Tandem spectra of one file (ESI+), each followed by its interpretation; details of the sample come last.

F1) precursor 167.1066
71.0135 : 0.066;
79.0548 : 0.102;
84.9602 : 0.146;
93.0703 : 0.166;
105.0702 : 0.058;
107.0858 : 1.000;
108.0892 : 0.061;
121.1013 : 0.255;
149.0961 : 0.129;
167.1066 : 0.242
The ion is C10H15O2+. Estimated probability 1.00. Elutes at 3.8 min.
Peaks:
- m/z 167.1066 precursor
- m/z 149.0961 C10H13O+ loss of H2O
- m/z 121.1013 C9H13+ loss of CH2O2
- m/z 107.0858 C8H11+ loss of C2H4O2
- m/z 105.0702 C8H9+ loss of C2H6O2
- m/z 93.0703 C7H9+ loss of C3H6O2
- m/z 79.0548 C6H7+ loss of C4H8O2
- m/z 71.0135 C3H3O2+ loss of C7H12

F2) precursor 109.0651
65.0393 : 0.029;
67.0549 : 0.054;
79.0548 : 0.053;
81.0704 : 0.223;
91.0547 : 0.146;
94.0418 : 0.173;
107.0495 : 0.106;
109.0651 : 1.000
The ion is C7H9O+. Estimated probability 1.00. Elutes at 3.8 min.
Peaks:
- m/z 109.0651 precursor
- m/z 94.0418 C6H6O+•
- m/z 91.0547 C7H7+ loss of H2O
- m/z 81.0704 C6H9+ loss of CO
- m/z 79.0548 C6H7+ loss of CH2O
- m/z 67.0549 C5H7+ loss of C2H2O
- m/z 65.0393 C5H5+ loss of C2H4O

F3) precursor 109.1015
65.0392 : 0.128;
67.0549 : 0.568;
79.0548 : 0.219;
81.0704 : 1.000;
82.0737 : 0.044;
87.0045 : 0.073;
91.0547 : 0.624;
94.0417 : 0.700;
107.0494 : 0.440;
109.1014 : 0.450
The ion is C8H13+. Estimated probability 1.00. Elutes at 3.8 min.
Peaks:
- m/z 109.1014 precursor
- m/z 81.0704 C6H9+ loss of C2H4
- m/z 79.0548 C6H7+ loss of C2H6
- m/z 67.0549 C5H7+ loss of C3H6
- m/z 65.0392 C5H5+ loss of C3H8

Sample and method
Instrument: Q Exactive
Sample: run type: blank; method: C18 reverse phase, positive mode, Q Exactive
Project: ONR Primary - Stool and Plasma
Accession: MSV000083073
